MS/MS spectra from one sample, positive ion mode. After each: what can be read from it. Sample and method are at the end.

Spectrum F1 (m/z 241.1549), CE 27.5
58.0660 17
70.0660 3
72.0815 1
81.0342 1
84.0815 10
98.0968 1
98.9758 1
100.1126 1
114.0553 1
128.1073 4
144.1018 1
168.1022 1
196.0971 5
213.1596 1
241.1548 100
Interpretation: Composition C12H21N2O3+; not identified further. Class: Carboxylic acids and derivatives. Confidence 1.00.
Ranked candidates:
  N,N-dimethyl-prolyl-proline, C[N+]1(C)CCCC1C(=O)N1CCCC1C(=O)O as [M]+, p=0.30
  CN(C)CCC=CC(=O)N1CCCC1C(=O)O as [M+H]+ (in silico), p=0.03
  not listed, p=0.67
Fragment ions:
  58.0660 = C3H8N+ (C9H13NO3 lost)
  70.0660 = C4H8N+ (C8H13NO3 lost)
  72.0815 = C4H10N+ (C8H11NO3 lost)
  81.0342 = C5H5O+ (C7H16N2O2 lost)
  84.0815 = C5H10N+ (C7H11NO3 lost)
  98.0968 = C6H12N+ (C6H9NO3 lost)
  128.1073 = C7H14NO+ (C5H7NO2 lost)
  144.1018 = C7H14NO2+ (C5H7NO lost)
  168.1022 = C9H14NO2+ (C3H7NO lost)
  196.0971 = C10H14NO3+ (C2H7N lost)
  241.1548 = C12H21N2O3+ precursor

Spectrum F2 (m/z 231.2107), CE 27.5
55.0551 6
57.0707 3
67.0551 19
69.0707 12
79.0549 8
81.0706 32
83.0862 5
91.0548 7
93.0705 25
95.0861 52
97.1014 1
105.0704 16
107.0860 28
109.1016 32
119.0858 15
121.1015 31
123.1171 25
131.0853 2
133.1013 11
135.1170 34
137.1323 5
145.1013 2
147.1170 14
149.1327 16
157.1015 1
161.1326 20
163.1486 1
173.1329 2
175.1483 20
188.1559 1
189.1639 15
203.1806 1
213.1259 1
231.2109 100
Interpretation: Composition C17H27+; not identified further. Confidence 1.00.
Ranked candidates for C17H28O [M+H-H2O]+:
  OC1(C2CCC3CCCCC3C2)C2CCCCC21, p=0.11
  8-(cyclohepten-1-yl)spiro[4.5]decan-8-ol, OC1(C2=CCCCCC2)CCC2(CCCC2)CC1, p=0.05
  di(cycloocten-1-yl)methanol, OC(C1=CCCCCCC1)C1=CCCCCCC1, p=0.04
  not listed, p=0.80
Fragment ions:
  55.0551 = C4H7+ (C13H20 lost)
  57.0707 = C4H9+ (C13H18 lost)
  67.0551 = C5H7+ (C12H20 lost)
  69.0707 = C5H9+ (C12H18 lost)
  79.0549 = C6H7+ (C11H20 lost)
  81.0706 = C6H9+ (C11H18 lost)
  83.0862 = C6H11+ (C11H16 lost)
  91.0548 = C7H7+ (C10H20 lost)
  93.0705 = C7H9+ (C10H18 lost)
  95.0861 = C7H11+ (C10H16 lost)
  105.0704 = C8H9+ (C9H18 lost)
  107.0860 = C8H11+ (C9H16 lost)
  109.1016 = C8H13+ (C9H14 lost)
  119.0858 = C9H11+ (C8H16 lost)
  121.1015 = C9H13+ (C8H14 lost)
  123.1171 = C9H15+ (C8H12 lost)
  131.0853 = C10H11+ (C7H16 lost)
  133.1013 = C10H13+ (C7H14 lost)
  135.1170 = C10H15+ (C7H12 lost)
  137.1323 = C10H17+ (C7H10 lost)
  145.1013 = C11H13+ (C6H14 lost)
  147.1170 = C11H15+ (C6H12 lost)
  149.1327 = C11H17+ (C6H10 lost)
  161.1326 = C12H17+ (C5H10 lost)
  173.1329 = C13H17+ (C4H10 lost)
  175.1483 = C13H19+ (C4H8 lost)
  189.1639 = C14H21+ (C3H6 lost)
  231.2109 = C17H27+ precursor

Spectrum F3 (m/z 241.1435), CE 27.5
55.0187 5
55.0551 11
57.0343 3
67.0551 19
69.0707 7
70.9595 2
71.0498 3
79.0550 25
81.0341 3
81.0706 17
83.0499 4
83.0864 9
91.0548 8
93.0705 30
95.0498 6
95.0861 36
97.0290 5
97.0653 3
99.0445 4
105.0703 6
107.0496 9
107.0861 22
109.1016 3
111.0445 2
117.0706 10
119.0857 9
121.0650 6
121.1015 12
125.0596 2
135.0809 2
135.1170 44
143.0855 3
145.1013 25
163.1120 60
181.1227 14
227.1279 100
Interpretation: Likely formula C13H20O4 ([M+H]+, ion C13H21O4+). Confidence 0.98.
Fragment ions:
  55.0187 = C3H3O+ (C10H18O3 lost)
  55.0551 = C4H7+ (C9H14O4 lost)
  67.0551 = C5H7+ (C8H14O4 lost)
  69.0707 = C5H9+ (C8H12O4 lost)
  79.0550 = C6H7+ (C7H14O4 lost)
  81.0706 = C6H9+ (C7H12O4 lost)
  83.0499 = C5H7O+ (C8H14O3 lost)
  83.0864 = C6H11+ (C7H10O4 lost)
  91.0548 = C7H7+ (C6H14O4 lost)
  93.0705 = C7H9+ (C6H12O4 lost)
  95.0498 = C6H7O+ (C7H14O3 lost)
  95.0861 = C7H11+ (C6H10O4 lost)
  97.0290 = C5H5O2+ (C8H16O2 lost)
  99.0445 = C5H7O2+ (C8H14O2 lost)
  105.0703 = C8H9+ (C5H12O4 lost)
  107.0496 = C7H7O+ (C6H14O3 lost)
  107.0861 = C8H11+ (C5H10O4 lost)
  117.0706 = C9H9+ (C4H12O4 lost)
  119.0857 = C9H11+ (C4H10O4 lost)
  121.0650 = C8H9O+ (C5H12O3 lost)
  121.1015 = C9H13+ (C4H8O4 lost)
  135.1170 = C10H15+ (C3H6O4 lost)
  145.1013 = C11H13+ (C2H8O4 lost)
  163.1120 = C11H15O+ (C2H6O3 lost)
  181.1227 = C11H17O2+ (C2H4O2 lost)
  227.1279 = C12H19O4+ (CH2 lost)

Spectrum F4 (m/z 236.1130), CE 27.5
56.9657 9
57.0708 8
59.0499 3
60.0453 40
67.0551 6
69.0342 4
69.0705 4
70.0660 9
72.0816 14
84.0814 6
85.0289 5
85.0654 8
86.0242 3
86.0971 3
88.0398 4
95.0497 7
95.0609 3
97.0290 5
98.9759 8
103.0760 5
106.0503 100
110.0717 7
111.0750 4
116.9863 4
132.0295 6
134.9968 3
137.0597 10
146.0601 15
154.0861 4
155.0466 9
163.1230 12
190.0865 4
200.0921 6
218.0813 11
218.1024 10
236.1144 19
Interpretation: Likely formula C9H17NO6 ([M+H]+, ion C9H18NO6+). Confidence 0.95.
Ranked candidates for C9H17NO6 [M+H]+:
  CC(C)(CO)C(O)C(=O)NCC(O)C(=O)O (in silico), p=0.09
  CC(C)(CO)C(O)C(=O)NC(CO)C(=O)O (in silico), p=0.03
  not listed, p=0.88
Fragment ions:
  57.0708 = C4H9+ (C5H9NO6 lost)
  60.0453 = C2H6NO+ (C7H12O5 lost)
  67.0551 = C5H7+ (C4H11NO6 lost)
  69.0342 = C4H5O+ (C5H13NO5 lost)
  70.0660 = C4H8N+ (C5H10O6 lost)
  72.0816 = C4H10N+ (C5H8O6 lost)
  84.0814 = C5H10N+ (C4H8O6 lost)
  85.0289 = C4H5O2+ (C5H13NO4 lost)
  85.0654 = C5H9O+ (C4H9NO5 lost)
  88.0398 = C3H6NO2+ (C6H12O4 lost)
  95.0497 = C6H7O+ (C3H11NO5 lost)
  97.0290 = C5H5O2+ (C4H13NO4 lost)
  103.0760 = C5H11O2+ (C4H7NO4 lost)
  106.0503 = C3H8NO3+ (C6H10O3 lost)
  132.0295 = C4H6NO4+ (C5H12O2 lost)
  137.0597 = C8H9O2+ (CH9NO4 lost)
  146.0601 = C9H8NO+ (H10O5 lost)
  200.0921 = C9H14NO4+ (2 H2O lost)
  218.1024 = C9H16NO5+ (H2O lost)
  236.1144 = C9H18NO6+ precursor

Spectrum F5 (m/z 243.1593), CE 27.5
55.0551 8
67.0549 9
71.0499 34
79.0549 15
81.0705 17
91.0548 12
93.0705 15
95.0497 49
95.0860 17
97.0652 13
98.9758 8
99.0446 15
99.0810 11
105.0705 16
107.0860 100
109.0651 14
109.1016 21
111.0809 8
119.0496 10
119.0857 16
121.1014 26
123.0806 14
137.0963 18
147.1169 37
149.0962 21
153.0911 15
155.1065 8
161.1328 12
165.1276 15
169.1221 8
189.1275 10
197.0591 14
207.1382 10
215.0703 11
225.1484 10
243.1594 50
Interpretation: Likely formula C13H22O4 ([M+H]+, ion C13H23O4+). Confidence 0.94.
Fragment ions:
  55.0551 = C4H7+ (C9H16O4 lost)
  67.0549 = C5H7+ (C8H16O4 lost)
  71.0499 = C4H7O+ (C9H16O3 lost)
  79.0549 = C6H7+ (C7H16O4 lost)
  81.0705 = C6H9+ (C7H14O4 lost)
  91.0548 = C7H7+ (C6H16O4 lost)
  93.0705 = C7H9+ (C6H14O4 lost)
  95.0497 = C6H7O+ (C7H16O3 lost)
  95.0860 = C7H11+ (C6H12O4 lost)
  97.0652 = C6H9O+ (C7H14O3 lost)
  99.0446 = C5H7O2+ (C8H16O2 lost)
  99.0810 = C6H11O+ (C7H12O3 lost)
  105.0705 = C8H9+ (C5H14O4 lost)
  107.0860 = C8H11+ (C5H12O4 lost)
  109.0651 = C7H9O+ (C6H14O3 lost)
  109.1016 = C8H13+ (C5H10O4 lost)
  111.0809 = C7H11O+ (C6H12O3 lost)
  119.0496 = C8H7O+ (C5H16O3 lost)
  119.0857 = C9H11+ (C4H12O4 lost)
  121.1014 = C9H13+ (C4H10O4 lost)
  123.0806 = C8H11O+ (C5H12O3 lost)
  137.0963 = C9H13O+ (C4H10O3 lost)
  147.1169 = C11H15+ (C2H8O4 lost)
  149.0962 = C10H13O+ (C3H10O3 lost)
  153.0911 = C9H13O2+ (C4H10O2 lost)
  155.1065 = C9H15O2+ (C4H8O2 lost)
  161.1328 = C12H17+ (CH6O4 lost)
  165.1276 = C11H17O+ (C2H6O3 lost)
  169.1221 = C10H17O2+ (C3H6O2 lost)
  189.1275 = C13H17O+ (3 H2O lost)
  207.1382 = C13H19O2+ (2 H2O lost)
  225.1484 = C13H21O3+ (H2O lost)
  243.1594 = C13H23O4+ precursor

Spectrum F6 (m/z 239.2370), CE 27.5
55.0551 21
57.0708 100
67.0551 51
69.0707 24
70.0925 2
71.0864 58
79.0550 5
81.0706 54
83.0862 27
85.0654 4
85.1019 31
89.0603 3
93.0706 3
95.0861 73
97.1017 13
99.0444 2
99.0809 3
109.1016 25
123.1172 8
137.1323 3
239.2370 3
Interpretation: Composition C16H31O+; not identified further. Class: Fatty Acyls. Confidence 1.00.
Fragment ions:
  55.0551 = C4H7+ (C12H24O lost)
  57.0708 = C4H9+ (C12H22O lost)
  67.0551 = C5H7+ (C11H24O lost)
  69.0707 = C5H9+ (C11H22O lost)
  71.0864 = C5H11+ (C11H20O lost)
  79.0550 = C6H7+ (C10H24O lost)
  81.0706 = C6H9+ (C10H22O lost)
  83.0862 = C6H11+ (C10H20O lost)
  85.1019 = C6H13+ (C10H18O lost)
  95.0861 = C7H11+ (C9H20O lost)
  97.1017 = C7H13+ (C9H18O lost)
  109.1016 = C8H13+ (C8H18O lost)
  123.1172 = C9H15+ (C7H16O lost)
  239.2370 = C16H31O+ precursor

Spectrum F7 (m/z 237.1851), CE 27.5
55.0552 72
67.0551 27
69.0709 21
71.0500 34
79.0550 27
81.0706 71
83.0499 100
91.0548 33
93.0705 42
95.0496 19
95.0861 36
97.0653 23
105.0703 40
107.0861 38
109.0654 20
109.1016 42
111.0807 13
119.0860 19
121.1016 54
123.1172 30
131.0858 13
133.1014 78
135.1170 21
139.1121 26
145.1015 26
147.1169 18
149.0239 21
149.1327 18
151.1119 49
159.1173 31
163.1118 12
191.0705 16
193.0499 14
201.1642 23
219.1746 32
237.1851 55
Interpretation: Composition C15H25O2+; not identified further. Confidence 1.00.
Fragment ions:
  55.0552 = C4H7+ (C11H18O2 lost)
  67.0551 = C5H7+ (C10H18O2 lost)
  69.0709 = C5H9+ (C10H16O2 lost)
  71.0500 = C4H7O+ (C11H18O lost)
  79.0550 = C6H7+ (C9H18O2 lost)
  81.0706 = C6H9+ (C9H16O2 lost)
  83.0499 = C5H7O+ (C10H18O lost)
  91.0548 = C7H7+ (C8H18O2 lost)
  93.0705 = C7H9+ (C8H16O2 lost)
  95.0496 = C6H7O+ (C9H18O lost)
  95.0861 = C7H11+ (C8H14O2 lost)
  97.0653 = C6H9O+ (C9H16O lost)
  105.0703 = C8H9+ (C7H16O2 lost)
  107.0861 = C8H11+ (C7H14O2 lost)
  109.0654 = C7H9O+ (C8H16O lost)
  109.1016 = C8H13+ (C7H12O2 lost)
  111.0807 = C7H11O+ (C8H14O lost)
  119.0860 = C9H11+ (C6H14O2 lost)
  121.1016 = C9H13+ (C6H12O2 lost)
  123.1172 = C9H15+ (C6H10O2 lost)
  133.1014 = C10H13+ (C5H12O2 lost)
  135.1170 = C10H15+ (C5H10O2 lost)
  139.1121 = C9H15O+ (C6H10O lost)
  147.1169 = C11H15+ (C4H10O2 lost)
  149.1327 = C11H17+ (C4H8O2 lost)
  151.1119 = C10H15O+ (C5H10O lost)
  159.1173 = C12H15+ (C3H10O2 lost)
  163.1118 = C11H15O+ (C4H10O lost)
  201.1642 = C15H21+ (2 H2O lost)
  219.1746 = C15H23O+ (H2O lost)
  237.1851 = C15H25O2+ precursor

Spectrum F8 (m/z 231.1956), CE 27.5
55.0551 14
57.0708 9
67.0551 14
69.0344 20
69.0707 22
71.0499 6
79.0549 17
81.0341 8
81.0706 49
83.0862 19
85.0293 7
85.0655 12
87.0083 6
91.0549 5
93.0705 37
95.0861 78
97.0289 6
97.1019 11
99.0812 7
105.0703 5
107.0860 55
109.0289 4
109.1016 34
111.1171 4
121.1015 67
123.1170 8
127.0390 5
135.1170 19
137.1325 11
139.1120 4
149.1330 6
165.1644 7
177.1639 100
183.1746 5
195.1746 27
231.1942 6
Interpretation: Likely formula C13H26O3 ([M+H]+, ion C13H27O3+). Confidence 0.98.
Fragment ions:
  55.0551 = C4H7+ (C9H20O3 lost)
  57.0708 = C4H9+ (C9H18O3 lost)
  67.0551 = C5H7+ (C8H20O3 lost)
  69.0344 = C4H5O+ (C9H22O2 lost)
  69.0707 = C5H9+ (C8H18O3 lost)
  71.0499 = C4H7O+ (C9H20O2 lost)
  79.0549 = C6H7+ (C7H20O3 lost)
  81.0341 = C5H5O+ (C8H22O2 lost)
  81.0706 = C6H9+ (C7H18O3 lost)
  83.0862 = C6H11+ (C7H16O3 lost)
  85.0293 = C4H5O2+ (C9H22O lost)
  85.0655 = C5H9O+ (C8H18O2 lost)
  91.0549 = C7H7+ (C6H20O3 lost)
  93.0705 = C7H9+ (C6H18O3 lost)
  95.0861 = C7H11+ (C6H16O3 lost)
  97.1019 = C7H13+ (C6H14O3 lost)
  99.0812 = C6H11O+ (C7H16O2 lost)
  105.0703 = C8H9+ (C5H18O3 lost)
  107.0860 = C8H11+ (C5H16O3 lost)
  109.1016 = C8H13+ (C5H14O3 lost)
  121.1015 = C9H13+ (C4H14O3 lost)
  123.1170 = C9H15+ (C4H12O3 lost)
  135.1170 = C10H15+ (C3H12O3 lost)
  137.1325 = C10H17+ (C3H10O3 lost)
  149.1330 = C11H17+ (C2H10O3 lost)
  165.1644 = C12H21+ (CH6O3 lost)
  177.1639 = C13H21+ (3 H2O lost)
  183.1746 = C12H23O+ (CH4O2 lost)
  195.1746 = C13H23O+ (2 H2O lost)
  231.1942 = C13H27O3+ precursor

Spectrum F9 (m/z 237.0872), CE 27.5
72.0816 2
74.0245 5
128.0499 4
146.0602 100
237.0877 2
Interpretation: Composition C11H13N2O4+; not identified further. Confidence 0.99.
Ranked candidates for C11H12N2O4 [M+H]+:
  3-(3-hydroxy-2-oxo-2,3-dihydro-1H-indol-3-yl)-alanine, NC(CC1(O)C(=O)Nc2ccccc21)C(=O)O, p=0.34
  O=C(O)C(Cc1c[nH]c2ccc(O)cc12)NO, p=0.06
  Formylkynurenine, NC(CC(=O)c1ccccc1NC=O)C(=O)O, p=0.04
  not listed, p=0.56
Fragment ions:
  74.0245 = C2H4NO2+ (C9H9NO2 lost)
  146.0602 = C9H8NO+ (C2H5NO3 lost)
  237.0877 = C11H13N2O4+ precursor

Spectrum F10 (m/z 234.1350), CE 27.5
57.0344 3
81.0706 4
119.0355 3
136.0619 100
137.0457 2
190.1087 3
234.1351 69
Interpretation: Composition C11H16N5O+; not identified further. Confidence 0.99.
Fragment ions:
  81.0706 = C6H9+ (C5H7N5O lost)
  136.0619 = C5H6N5+ (C6H10O lost)
  234.1351 = C11H16N5O+ precursor

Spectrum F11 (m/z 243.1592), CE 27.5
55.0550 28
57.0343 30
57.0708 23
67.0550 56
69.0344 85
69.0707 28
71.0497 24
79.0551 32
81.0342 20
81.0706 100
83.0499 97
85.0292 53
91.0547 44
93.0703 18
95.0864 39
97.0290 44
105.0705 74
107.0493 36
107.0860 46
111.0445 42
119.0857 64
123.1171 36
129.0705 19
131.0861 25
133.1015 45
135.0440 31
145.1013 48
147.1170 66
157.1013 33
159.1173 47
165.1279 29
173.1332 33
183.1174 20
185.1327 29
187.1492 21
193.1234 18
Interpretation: Composition C13H23O4+; not identified further. Confidence 1.00.
Fragment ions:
  55.0550 = C4H7+ (C9H16O4 lost)
  57.0343 = C3H5O+ (C10H18O3 lost)
  57.0708 = C4H9+ (C9H14O4 lost)
  67.0550 = C5H7+ (C8H16O4 lost)
  69.0344 = C4H5O+ (C9H18O3 lost)
  69.0707 = C5H9+ (C8H14O4 lost)
  71.0497 = C4H7O+ (C9H16O3 lost)
  79.0551 = C6H7+ (C7H16O4 lost)
  81.0342 = C5H5O+ (C8H18O3 lost)
  81.0706 = C6H9+ (C7H14O4 lost)
  83.0499 = C5H7O+ (C8H16O3 lost)
  85.0292 = C4H5O2+ (C9H18O2 lost)
  91.0547 = C7H7+ (C6H16O4 lost)
  93.0703 = C7H9+ (C6H14O4 lost)
  95.0864 = C7H11+ (C6H12O4 lost)
  97.0290 = C5H5O2+ (C8H18O2 lost)
  105.0705 = C8H9+ (C5H14O4 lost)
  107.0493 = C7H7O+ (C6H16O3 lost)
  107.0860 = C8H11+ (C5H12O4 lost)
  111.0445 = C6H7O2+ (C7H16O2 lost)
  119.0857 = C9H11+ (C4H12O4 lost)
  123.1171 = C9H15+ (C4H8O4 lost)
  129.0705 = C10H9+ (C3H14O4 lost)
  131.0861 = C10H11+ (C3H12O4 lost)
  133.1015 = C10H13+ (C3H10O4 lost)
  145.1013 = C11H13+ (C2H10O4 lost)
  147.1170 = C11H15+ (C2H8O4 lost)
  157.1013 = C12H13+ (CH10O4 lost)
  159.1173 = C12H15+ (CH8O4 lost)
  165.1279 = C11H17O+ (C2H6O3 lost)
  193.1234 = C12H17O2+ (CH6O2 lost)

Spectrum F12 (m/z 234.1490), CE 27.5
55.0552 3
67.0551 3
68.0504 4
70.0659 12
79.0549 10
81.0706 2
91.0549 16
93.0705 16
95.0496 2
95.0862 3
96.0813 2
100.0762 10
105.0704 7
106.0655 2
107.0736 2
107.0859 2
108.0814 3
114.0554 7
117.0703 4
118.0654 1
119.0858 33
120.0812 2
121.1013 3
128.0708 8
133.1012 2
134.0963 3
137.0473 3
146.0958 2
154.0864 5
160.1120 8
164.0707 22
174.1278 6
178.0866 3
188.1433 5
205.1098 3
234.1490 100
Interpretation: Composition C14H20NO2+; not identified further. Confidence 0.99.
Fragment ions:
  55.0552 = C4H7+ (C10H13NO2 lost)
  67.0551 = C5H7+ (C9H13NO2 lost)
  68.0504 = C4H6N+ (C10H14O2 lost)
  70.0659 = C4H8N+ (C10H12O2 lost)
  79.0549 = C6H7+ (C8H13NO2 lost)
  81.0706 = C6H9+ (C8H11NO2 lost)
  91.0549 = C7H7+ (C7H13NO2 lost)
  93.0705 = C7H9+ (C7H11NO2 lost)
  95.0496 = C6H7O+ (C8H13NO lost)
  95.0862 = C7H11+ (C7H9NO2 lost)
  96.0813 = C6H10N+ (C8H10O2 lost)
  100.0762 = C5H10NO+ (C9H10O lost)
  105.0704 = C8H9+ (C6H11NO2 lost)
  106.0655 = C7H8N+ (C7H12O2 lost)
  107.0859 = C8H11+ (C6H9NO2 lost)
  108.0814 = C7H10N+ (C7H10O2 lost)
  114.0554 = C5H8NO2+ (C9H12 lost)
  117.0703 = C9H9+ (C5H11NO2 lost)
  118.0654 = C8H8N+ (C6H12O2 lost)
  119.0858 = C9H11+ (C5H9NO2 lost)
  120.0812 = C8H10N+ (C6H10O2 lost)
  121.1013 = C9H13+ (C5H7NO2 lost)
  128.0708 = C6H10NO2+ (C8H10 lost)
  133.1012 = C10H13+ (C4H7NO2 lost)
  134.0963 = C9H12N+ (C5H8O2 lost)
  137.0473 = C7H7NO2+•
  154.0864 = C8H12NO2+ (C6H8 lost)
  160.1120 = C11H14N+ (C3H6O2 lost)
  164.0707 = C9H10NO2+ (C5H10 lost)
  174.1278 = C12H16N+ (C2H4O2 lost)
  178.0866 = C10H12NO2+ (C4H8 lost)
  188.1433 = C13H18N+ (CH2O2 lost)
  234.1490 = C14H20NO2+ precursor

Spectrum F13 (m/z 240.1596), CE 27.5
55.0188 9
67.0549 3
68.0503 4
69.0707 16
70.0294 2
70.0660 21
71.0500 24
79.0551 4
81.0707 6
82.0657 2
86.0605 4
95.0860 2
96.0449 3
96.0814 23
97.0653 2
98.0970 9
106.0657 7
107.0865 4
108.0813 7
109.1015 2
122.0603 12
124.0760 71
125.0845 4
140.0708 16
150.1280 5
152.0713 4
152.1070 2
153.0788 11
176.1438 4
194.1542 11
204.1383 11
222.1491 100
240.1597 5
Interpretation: Likely formula C13H21NO3 ([M+H]+, ion C13H22NO3+). Confidence 0.95.
Fragment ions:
  55.0188 = C3H3O+ (C10H19NO2 lost)
  69.0707 = C5H9+ (C8H13NO3 lost)
  70.0660 = C4H8N+ (C9H14O3 lost)
  71.0500 = C4H7O+ (C9H15NO2 lost)
  79.0551 = C6H7+ (C7H15NO3 lost)
  81.0707 = C6H9+ (C7H13NO3 lost)
  96.0814 = C6H10N+ (C7H12O3 lost)
  98.0970 = C6H12N+ (C7H10O3 lost)
  106.0657 = C7H8N+ (C6H14O3 lost)
  108.0813 = C7H10N+ (C6H12O3 lost)
  122.0603 = C7H8NO+ (C6H14O2 lost)
  124.0760 = C7H10NO+ (C6H12O2 lost)
  140.0708 = C7H10NO2+ (C6H12O lost)
  150.1280 = C10H16N+ (C3H6O3 lost)
  153.0788 = C8H11NO2+•
  176.1438 = C12H18N+ (CH2O2 + H2O lost)
  194.1542 = C12H20NO+ (CH2O2 lost)
  204.1383 = C13H18NO+ (2 H2O lost)
  222.1491 = C13H20NO2+ (H2O lost)
  240.1597 = C13H22NO3+ precursor

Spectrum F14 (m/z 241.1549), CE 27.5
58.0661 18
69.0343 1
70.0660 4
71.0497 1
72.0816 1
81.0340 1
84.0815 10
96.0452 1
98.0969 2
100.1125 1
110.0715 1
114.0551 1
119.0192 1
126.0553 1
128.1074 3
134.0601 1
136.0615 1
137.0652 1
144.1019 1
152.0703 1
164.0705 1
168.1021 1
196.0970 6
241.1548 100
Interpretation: Composition C12H21N2O3+; not identified further. Class: Carboxylic acids and derivatives. Confidence 1.00.
Ranked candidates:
  N,N-dimethyl-prolyl-proline, C[N+]1(C)CCCC1C(=O)N1CCCC1C(=O)O as [M]+, p=0.30
  CN(C)CCC=CC(=O)N1CCCC1C(=O)O as [M+H]+ (in silico), p=0.03
  not listed, p=0.67
Fragment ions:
  58.0661 = C3H8N+ (C9H13NO3 lost)
  70.0660 = C4H8N+ (C8H13NO3 lost)
  72.0816 = C4H10N+ (C8H11NO3 lost)
  84.0815 = C5H10N+ (C7H11NO3 lost)
  98.0969 = C6H12N+ (C6H9NO3 lost)
  128.1074 = C7H14NO+ (C5H7NO2 lost)
  144.1019 = C7H14NO2+ (C5H7NO lost)
  152.0703 = C8H10NO2+ (C4H11NO lost)
  164.0705 = C9H10NO2+ (C3H11NO lost)
  168.1021 = C9H14NO2+ (C3H7NO lost)
  196.0970 = C10H14NO3+ (C2H7N lost)
  241.1548 = C12H21N2O3+ precursor

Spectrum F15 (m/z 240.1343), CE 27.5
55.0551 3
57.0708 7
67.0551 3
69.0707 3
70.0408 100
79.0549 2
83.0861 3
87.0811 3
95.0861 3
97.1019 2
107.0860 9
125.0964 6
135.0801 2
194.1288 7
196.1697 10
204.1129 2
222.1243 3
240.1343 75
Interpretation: Likely formula C11H17N3O3 ([M+H]+, ion C11H18N3O3+). Confidence 0.93.
Fragment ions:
  57.0708 = C4H9+ (C7H9N3O3 lost)
  107.0860 = C8H11+ (C3H7N3O3 lost)
  125.0964 = C8H13O+ (C3H5N3O2 lost)
  194.1288 = C10H16N3O+ (CH2O2 lost)
  240.1343 = C11H18N3O3+ precursor

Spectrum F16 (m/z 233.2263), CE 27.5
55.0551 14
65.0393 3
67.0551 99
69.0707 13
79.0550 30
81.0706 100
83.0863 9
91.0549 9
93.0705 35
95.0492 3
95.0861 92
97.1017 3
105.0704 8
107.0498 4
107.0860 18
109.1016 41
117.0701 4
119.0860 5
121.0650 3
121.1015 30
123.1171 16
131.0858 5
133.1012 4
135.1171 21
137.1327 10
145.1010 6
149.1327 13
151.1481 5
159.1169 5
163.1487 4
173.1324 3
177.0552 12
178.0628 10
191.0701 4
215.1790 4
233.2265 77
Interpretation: Composition C17H29+; not identified further. Confidence 1.00.
Ranked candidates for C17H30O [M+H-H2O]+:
  heptadeca-7,9,12-trien-6-ol, CCCCC=CCC=CC=CC(O)CCCCC, p=0.11
  C=CCCCCCC(O)C=CC=CCCCCC (in silico), p=0.04
  not listed, p=0.85
Fragment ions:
  55.0551 = C4H7+ (C13H22 lost)
  67.0551 = C5H7+ (C12H22 lost)
  69.0707 = C5H9+ (C12H20 lost)
  79.0550 = C6H7+ (C11H22 lost)
  81.0706 = C6H9+ (C11H20 lost)
  83.0863 = C6H11+ (C11H18 lost)
  91.0549 = C7H7+ (C10H22 lost)
  93.0705 = C7H9+ (C10H20 lost)
  95.0861 = C7H11+ (C10H18 lost)
  105.0704 = C8H9+ (C9H20 lost)
  107.0860 = C8H11+ (C9H18 lost)
  109.1016 = C8H13+ (C9H16 lost)
  119.0860 = C9H11+ (C8H18 lost)
  121.1015 = C9H13+ (C8H16 lost)
  123.1171 = C9H15+ (C8H14 lost)
  133.1012 = C10H13+ (C7H16 lost)
  135.1171 = C10H15+ (C7H14 lost)
  137.1327 = C10H17+ (C7H12 lost)
  149.1327 = C11H17+ (C6H12 lost)
  151.1481 = C11H19+ (C6H10 lost)
  163.1487 = C12H19+ (C5H10 lost)
  233.2265 = C17H29+ precursor

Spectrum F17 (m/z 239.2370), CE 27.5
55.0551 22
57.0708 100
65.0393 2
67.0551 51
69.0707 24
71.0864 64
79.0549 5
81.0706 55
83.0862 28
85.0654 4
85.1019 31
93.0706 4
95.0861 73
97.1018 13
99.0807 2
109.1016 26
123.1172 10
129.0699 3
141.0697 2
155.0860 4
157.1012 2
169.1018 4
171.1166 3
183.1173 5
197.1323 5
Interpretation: Composition C16H31O+; not identified further. Confidence 1.00.
Fragment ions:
  55.0551 = C4H7+ (C12H24O lost)
  57.0708 = C4H9+ (C12H22O lost)
  67.0551 = C5H7+ (C11H24O lost)
  69.0707 = C5H9+ (C11H22O lost)
  71.0864 = C5H11+ (C11H20O lost)
  79.0549 = C6H7+ (C10H24O lost)
  81.0706 = C6H9+ (C10H22O lost)
  83.0862 = C6H11+ (C10H20O lost)
  85.0654 = C5H9O+ (C11H22 lost)
  85.1019 = C6H13+ (C10H18O lost)
  95.0861 = C7H11+ (C9H20O lost)
  97.1018 = C7H13+ (C9H18O lost)
  109.1016 = C8H13+ (C8H18O lost)
  123.1172 = C9H15+ (C7H16O lost)

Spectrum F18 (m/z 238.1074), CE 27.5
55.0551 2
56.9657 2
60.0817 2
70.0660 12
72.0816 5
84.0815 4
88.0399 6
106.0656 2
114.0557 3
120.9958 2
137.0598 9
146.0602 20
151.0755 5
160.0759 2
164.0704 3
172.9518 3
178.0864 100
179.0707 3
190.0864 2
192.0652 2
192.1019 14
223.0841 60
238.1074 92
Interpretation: Likely formula C12H15NO4 ([M+H]+, ion C12H16NO4+). Confidence 0.84.
Fragment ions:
  70.0660 = C4H8N+ (C8H8O4 lost)
  72.0816 = C4H10N+ (C8H6O4 lost)
  88.0399 = C3H6NO2+ (C9H10O2 lost)
  137.0598 = C8H9O2+ (C4H7NO2 lost)
  146.0602 = C9H8NO+ (C3H8O3 lost)
  151.0755 = C9H11O2+ (C3H5NO2 lost)
  178.0864 = C10H12NO2+ (C2H4O2 lost)
  192.1019 = C11H14NO2+ (CH2O2 lost)
  223.0841 = C11H13NO4+•
  238.1074 = C12H16NO4+ precursor

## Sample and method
Species named by the depositors: Pterocarpus macrocarpus
Acquired on: Q Exactive
Project: Reference metabolome of Pterocarpus macrocarpus, several tissues, redundant spectra removed
